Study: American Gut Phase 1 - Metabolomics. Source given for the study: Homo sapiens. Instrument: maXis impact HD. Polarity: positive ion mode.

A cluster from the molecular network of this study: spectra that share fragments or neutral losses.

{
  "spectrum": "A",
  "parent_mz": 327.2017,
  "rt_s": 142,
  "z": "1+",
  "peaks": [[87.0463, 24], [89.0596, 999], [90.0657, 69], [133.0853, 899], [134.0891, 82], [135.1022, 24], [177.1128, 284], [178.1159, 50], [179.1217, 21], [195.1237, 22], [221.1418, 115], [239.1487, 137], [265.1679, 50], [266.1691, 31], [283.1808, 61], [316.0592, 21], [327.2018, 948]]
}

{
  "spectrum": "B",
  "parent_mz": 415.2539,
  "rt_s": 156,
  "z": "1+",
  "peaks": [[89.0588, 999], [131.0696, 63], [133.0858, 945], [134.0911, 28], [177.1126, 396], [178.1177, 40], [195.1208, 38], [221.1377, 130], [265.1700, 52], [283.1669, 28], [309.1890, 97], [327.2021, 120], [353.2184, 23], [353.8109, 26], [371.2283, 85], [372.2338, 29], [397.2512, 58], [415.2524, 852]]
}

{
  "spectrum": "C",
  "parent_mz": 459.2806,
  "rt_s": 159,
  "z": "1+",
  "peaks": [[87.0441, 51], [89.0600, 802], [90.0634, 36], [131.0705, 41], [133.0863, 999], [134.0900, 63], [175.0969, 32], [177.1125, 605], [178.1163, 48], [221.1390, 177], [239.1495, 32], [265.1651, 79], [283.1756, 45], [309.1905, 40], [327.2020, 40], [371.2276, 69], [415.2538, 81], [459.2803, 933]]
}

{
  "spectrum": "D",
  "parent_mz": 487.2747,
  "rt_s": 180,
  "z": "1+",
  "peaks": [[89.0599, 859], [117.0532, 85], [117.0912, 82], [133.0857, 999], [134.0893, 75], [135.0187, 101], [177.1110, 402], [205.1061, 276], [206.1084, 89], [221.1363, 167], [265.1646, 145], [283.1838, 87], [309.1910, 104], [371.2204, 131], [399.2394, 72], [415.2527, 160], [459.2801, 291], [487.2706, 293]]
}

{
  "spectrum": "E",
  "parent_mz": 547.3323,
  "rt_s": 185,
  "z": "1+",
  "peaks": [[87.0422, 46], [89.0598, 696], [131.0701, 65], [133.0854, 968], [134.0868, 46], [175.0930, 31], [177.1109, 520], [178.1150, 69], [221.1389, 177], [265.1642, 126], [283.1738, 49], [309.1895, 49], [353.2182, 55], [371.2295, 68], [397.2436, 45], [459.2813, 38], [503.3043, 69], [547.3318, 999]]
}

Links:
E = C +C4H8O2 (88.0518)
C = A +C6H12O3 (132.0789)
D = C +CO (27.9941)
E = B +C6H12O3 (132.0785)

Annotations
C: decaethylene glycol, C20H42O11, [M+H]+, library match (level 2). SMILES OCCOCCOCCOCCOCCOCCOCCOCCOCCOCCO
E: Ion formula C24H51O13+; adduct and structure open. Class: Organooxygen compounds.
A: [M+H]+ of C14H30O8: heptaethylene glycol, OCCOCCOCCOCCOCCOCCOCCO. Class: Organooxygen compounds.
D: Ion formula C21H43O12+; adduct and structure open.
B: C18H38O10, seen as [M+H]+. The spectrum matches Nonaethylene glycol, OCCOCCOCCOCCOCCOCCOCCOCCOCCO (MSI level 2). Belongs to Organooxygen compounds.
